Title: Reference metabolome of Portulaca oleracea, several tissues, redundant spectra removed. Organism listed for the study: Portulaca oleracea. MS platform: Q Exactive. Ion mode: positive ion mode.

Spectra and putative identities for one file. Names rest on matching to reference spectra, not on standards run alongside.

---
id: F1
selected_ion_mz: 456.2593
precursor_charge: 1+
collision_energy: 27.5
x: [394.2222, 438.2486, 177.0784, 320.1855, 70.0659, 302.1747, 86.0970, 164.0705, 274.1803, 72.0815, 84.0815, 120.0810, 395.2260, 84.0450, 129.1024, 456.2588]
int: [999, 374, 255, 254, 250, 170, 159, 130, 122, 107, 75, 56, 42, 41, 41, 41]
annotation: ["C21H32NO6+ (loss of C2H6O2)", "C23H36NO7+ (loss of H2O)", "C10H11NO2+•", "C18H26NO4+", "C4H8N+", null, "C5H12N+", "C9H10NO2+", "C17H24NO2+", "C4H10N+", "C5H10N+", "C8H10N+", null, "C4H6NO+", null, "C23H38NO8+ precursor"]
Interpretation: The ion is C23H38NO8+.

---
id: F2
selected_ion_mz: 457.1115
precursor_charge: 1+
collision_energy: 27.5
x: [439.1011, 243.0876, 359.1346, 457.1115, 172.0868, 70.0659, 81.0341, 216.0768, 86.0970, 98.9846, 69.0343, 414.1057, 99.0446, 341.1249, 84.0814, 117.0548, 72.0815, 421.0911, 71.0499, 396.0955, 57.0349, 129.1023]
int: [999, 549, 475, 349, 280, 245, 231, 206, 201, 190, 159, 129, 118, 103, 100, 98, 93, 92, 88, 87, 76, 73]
annotation: ["C17H20N4O8P+ (loss of H2O)", null, "C17H19N4O5+ (loss of H3PO4)", "C17H22N4O9P+ precursor", "C10H10N3+", "C4H8N+", "C5H5O+", "C11H10N3O2+", null, "H4O4P+", "C4H5O+", "C16H21N3O8P+ (loss of HNCO)", "C5H7O2+", null, "C5H10N+", "C5H9O3+", "C4H10N+", "C17H18N4O7P+ (loss of 2 H2O)", "C4H7O+", "C16H19N3O7P+ (loss of CH3NO2)", null, null]
Interpretation: Formula C17H21N4O9P, ion [M+H]+. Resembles flavin mononucleotide (Cc1cc2nc3c(=O)[nH]c(=O)nc-3n(CC(O)C(O)C(O)COP(=O)(O)O)c2cc1C) but not peak for peak; possibly an isomer.

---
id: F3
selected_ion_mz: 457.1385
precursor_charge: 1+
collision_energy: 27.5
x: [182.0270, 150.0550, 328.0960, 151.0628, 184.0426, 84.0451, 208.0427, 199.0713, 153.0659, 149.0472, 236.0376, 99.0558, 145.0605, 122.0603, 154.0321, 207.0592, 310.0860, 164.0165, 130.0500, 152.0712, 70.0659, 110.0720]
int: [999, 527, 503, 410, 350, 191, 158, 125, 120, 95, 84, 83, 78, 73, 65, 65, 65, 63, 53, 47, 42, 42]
annotation: ["C8H8NO2S+", "C8H8NO2+", "C13H18N3O5S+", "C8H9NO2+•", "C8H10NO2S+", "C4H6NO+", "C10H10NO2S+", "C8H11N2O4+", null, null, "C11H10NO3S+", "C4H7N2O+", "C5H9N2O3+", "C7H8NO+", "C7H8NOS+", "C10H11N2OS+", "C13H16N3O4S+", "C8H6NOS+", "C5H8NO3+", "C8H10NO2+", "C4H8N+", "C5H8N3+"]
Interpretation: Ion C18H25N4O8S+, likely [M+H]+ of C18H24N4O8S; structure open.
Possible structures for C18H24N4O8S [M+H]+ (probability): 6% NC(CCC(=O)NC(CSc1c(O)c(O)cc2c1CCN2)C(=O)NCC(=O)O)C(=O)O; 4% acetaminophen glutathione conjugate, CC(=O)Nc1ccc(O)c(SCC(NC(=O)CCC(N)C(=O)O)C(=O)NCC(=O)O)c1; 3% NC(CCC(=O)NC(CSc1c(O)c(O)cc2c1NCC2)C(=O)NCC(=O)O)C(=O)O; 87% something else

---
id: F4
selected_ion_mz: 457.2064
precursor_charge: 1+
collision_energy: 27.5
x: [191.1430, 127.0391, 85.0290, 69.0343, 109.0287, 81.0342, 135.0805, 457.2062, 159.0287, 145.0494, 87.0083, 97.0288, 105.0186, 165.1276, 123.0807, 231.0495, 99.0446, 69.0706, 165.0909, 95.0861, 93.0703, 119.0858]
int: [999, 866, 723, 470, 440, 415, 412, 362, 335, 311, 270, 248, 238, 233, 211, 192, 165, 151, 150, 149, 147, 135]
annotation: ["C13H19O+", "C6H7O3+", "C4H5O2+", "C4H5O+", "C6H5O2+", "C5H5O+", "C9H11O+", "C22H33O10+ precursor", "C6H7O5+", "C6H9O4+", "C3H3O3+", "C5H5O2+", "C3H5O4+", "C11H17O+", "C8H11O+", "C9H11O7+", "C5H7O2+", "C5H9+", "C10H13O2+", "C7H11+", "C7H9+", "C9H11+"]
Interpretation: The ion is C22H33O10+.

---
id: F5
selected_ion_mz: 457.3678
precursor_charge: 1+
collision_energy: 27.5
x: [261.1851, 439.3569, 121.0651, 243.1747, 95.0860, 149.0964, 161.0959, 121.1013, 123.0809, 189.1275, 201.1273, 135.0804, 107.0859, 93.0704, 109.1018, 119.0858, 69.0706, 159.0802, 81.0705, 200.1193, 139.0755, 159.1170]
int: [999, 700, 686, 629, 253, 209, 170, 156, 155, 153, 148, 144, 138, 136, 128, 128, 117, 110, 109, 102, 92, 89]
annotation: ["C17H25O2+", "C30H47O2+ (loss of H2O)", "C8H9O+", "C17H23O+", "C7H11+", "C10H13O+", "C11H13O+", "C9H13+", "C8H11O+", "C13H17O+", "C14H17O+", "C9H11O+", "C8H11+", "C7H9+", "C8H13+", "C9H11+", "C5H9+", "C11H11O+", "C6H9+", "C14H16O+•", "C8H11O2+", "C12H15+"]
Interpretation: The ion is C30H49O3+.

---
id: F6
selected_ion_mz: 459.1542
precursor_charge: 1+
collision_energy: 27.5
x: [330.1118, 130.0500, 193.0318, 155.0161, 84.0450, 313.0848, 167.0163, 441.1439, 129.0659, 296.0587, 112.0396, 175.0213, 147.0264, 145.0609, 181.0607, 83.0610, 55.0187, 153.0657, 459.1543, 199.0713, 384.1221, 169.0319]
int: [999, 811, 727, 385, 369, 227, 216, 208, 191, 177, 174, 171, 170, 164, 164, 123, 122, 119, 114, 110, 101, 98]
annotation: ["C13H20N3O5S+", "C5H8NO3+", "C10H9O2S+", "C7H7O2S+", "C4H6NO+", "C13H17N2O5S+", "C8H7O2S+", "C18H25N4O7S+ (loss of H2O)", "C5H9N2O2+", "C13H14NO5S+", "C5H6NO2+", "C10H7OS+", "C9H7S+", "C5H9N2O3+", "C8H9N2O3+", "C4H7N2+", "C3H3O+", "C7H9N2O2+", "C18H27N4O8S+ precursor", "C8H11N2O4+", "C16H22N3O6S+ (loss of C2H5NO2)", "C8H9O2S+"]
Interpretation: Ion C18H27N4O8S+, likely [M+H]+ of C18H26N4O8S; structure open.

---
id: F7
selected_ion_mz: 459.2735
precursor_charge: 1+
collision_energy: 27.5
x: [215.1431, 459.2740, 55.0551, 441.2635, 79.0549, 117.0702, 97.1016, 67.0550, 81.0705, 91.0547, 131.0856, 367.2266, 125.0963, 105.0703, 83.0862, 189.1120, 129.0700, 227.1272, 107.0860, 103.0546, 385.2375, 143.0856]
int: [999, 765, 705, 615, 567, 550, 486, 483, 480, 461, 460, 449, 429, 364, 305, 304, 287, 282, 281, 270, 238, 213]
annotation: ["C15H19O+", "C27H39O6+ precursor", "C4H7+", "C27H37O5+ (loss of H2O)", "C6H7+", "C9H9+", "C7H13+", "C5H7+", "C6H9+", "C7H7+", "C10H11+", "C24H31O3+ (loss of C3H8O3)", "C8H13O+", "C8H9+", "C6H11+", "C9H17O4+", "C10H9+", "C12H19O4+", "C8H11+", "C8H7+", "C24H33O4+ (loss of C3H6O2)", "C11H11+"]
Interpretation: The ion is C27H39O6+.

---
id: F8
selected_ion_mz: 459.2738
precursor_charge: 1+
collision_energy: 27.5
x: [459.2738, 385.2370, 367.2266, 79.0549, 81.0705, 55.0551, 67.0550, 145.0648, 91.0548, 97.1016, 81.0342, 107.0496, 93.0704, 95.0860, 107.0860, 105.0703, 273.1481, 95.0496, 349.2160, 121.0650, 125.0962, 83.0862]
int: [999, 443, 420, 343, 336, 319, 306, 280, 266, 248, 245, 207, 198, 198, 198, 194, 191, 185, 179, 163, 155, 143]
annotation: ["C27H39O6+ precursor", "C24H33O4+ (loss of C3H6O2)", "C24H31O3+ (loss of C3H8O3)", "C6H7+", "C6H9+", "C4H7+", "C5H7+", "C10H9O+", "C7H7+", "C7H13+", "C5H5O+", "C7H7O+", "C7H9+", "C7H11+", "C8H11+", "C8H9+", "C17H21O3+", "C6H7O+", "C24H29O2+", "C8H9O+", "C8H13O+", "C6H11+"]
Interpretation: The ion is C27H39O6+.

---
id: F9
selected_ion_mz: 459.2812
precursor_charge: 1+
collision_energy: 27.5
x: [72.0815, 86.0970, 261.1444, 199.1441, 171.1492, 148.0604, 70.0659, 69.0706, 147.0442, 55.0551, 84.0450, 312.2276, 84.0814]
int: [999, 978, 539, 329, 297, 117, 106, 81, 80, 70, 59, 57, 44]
annotation: ["C4H10N+", "C5H12N+", "C11H21N2O5+", "C10H19N2O2+", "C9H19N2O+", "C5H10NO4+", "C4H8N+", "C5H9+", "C9H7O2+", "C4H7+", "C4H6NO+", "C16H30N3O3+", "C5H10N+"]
Interpretation: Ion C21H39N4O7+, likely [M+H]+ of C21H38N4O7; structure open.
Possible structures for C21H38N4O7 [M+H]+ (probability): 14% CCC(C)C(NC(=O)C(NC(=O)C(N)C(C)C)C(C)C)C(=O)NC(CCC(=O)O)C(=O)O; 4% CC(C)CC(NC(=O)C(NC(=O)C(N)C(C)C)C(C)C)C(=O)NC(CCC(=O)O)C(=O)O (in silico); 82% something else

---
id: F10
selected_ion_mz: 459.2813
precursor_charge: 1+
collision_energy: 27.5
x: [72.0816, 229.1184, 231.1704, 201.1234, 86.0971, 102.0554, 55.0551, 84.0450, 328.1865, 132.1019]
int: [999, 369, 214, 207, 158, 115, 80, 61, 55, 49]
annotation: ["C4H10N+", "C10H17N2O4+", "C11H23N2O3+", "C9H17N2O3+", "C5H12N+", "C4H8NO2+", "C4H7+", "C4H6NO+", "C15H26N3O5+", "C6H14NO2+"]
Interpretation: Ion C21H39N4O7+, likely [M+H]+ of C21H38N4O7; structure open.

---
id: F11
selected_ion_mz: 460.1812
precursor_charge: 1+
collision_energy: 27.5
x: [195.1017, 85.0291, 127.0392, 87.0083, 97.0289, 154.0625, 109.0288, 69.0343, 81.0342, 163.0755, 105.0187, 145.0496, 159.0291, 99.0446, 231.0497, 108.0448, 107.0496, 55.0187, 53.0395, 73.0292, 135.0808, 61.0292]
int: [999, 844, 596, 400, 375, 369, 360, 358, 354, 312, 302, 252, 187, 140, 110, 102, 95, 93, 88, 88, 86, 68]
annotation: ["C11H15O3+", "C4H5O2+", "C6H7O3+", "C3H3O3+", "C5H5O2+", "C8H10O3+•", "C6H5O2+", "C4H5O+", "C5H5O+", "C10H11O2+", "C3H5O4+", "C6H9O4+", "C6H7O5+", "C5H7O2+", "C9H11O7+", null, "C7H7O+", "C3H3O+", "C4H5+", "C3H5O2+", "C9H11O+", "C2H5O2+"]
Interpretation: Ion C20H30NO11+, likely [M+NH4]+ of C20H26O11; structure open.
Possible structures for C20H26O11 [M+NH4]+ (probability): 11% C=CCc1cc(OC)c(OC2OC(COC(=O)CC(=O)O)C(O)C(O)C2O)c(OC)c1 (in silico); 89% something else

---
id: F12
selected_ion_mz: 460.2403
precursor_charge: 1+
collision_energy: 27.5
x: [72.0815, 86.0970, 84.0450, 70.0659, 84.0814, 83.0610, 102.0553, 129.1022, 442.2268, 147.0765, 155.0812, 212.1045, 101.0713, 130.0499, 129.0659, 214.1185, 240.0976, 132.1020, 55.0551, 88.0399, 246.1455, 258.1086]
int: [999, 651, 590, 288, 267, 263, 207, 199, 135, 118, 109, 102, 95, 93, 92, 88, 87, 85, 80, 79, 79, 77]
annotation: ["C4H10N+", "C5H12N+", "C4H6NO+", "C4H8N+", "C5H10N+", "C4H7N2+", "C4H8NO2+", "C6H13N2O+", null, "C5H11N2O3+", "C7H11N2O2+", "C11H16O4+•", "C4H9N2O+", "C5H8NO3+", "C5H9N2O2+", "C9H16N3O3+", "C10H14N3O4+", "C6H14NO2+", "C4H7+", "C3H6NO2+", "C10H20N3O4+", "C10H16N3O5+"]
Interpretation: Ion C19H34N5O8+, likely [M+H]+ of C19H33N5O8; structure open.
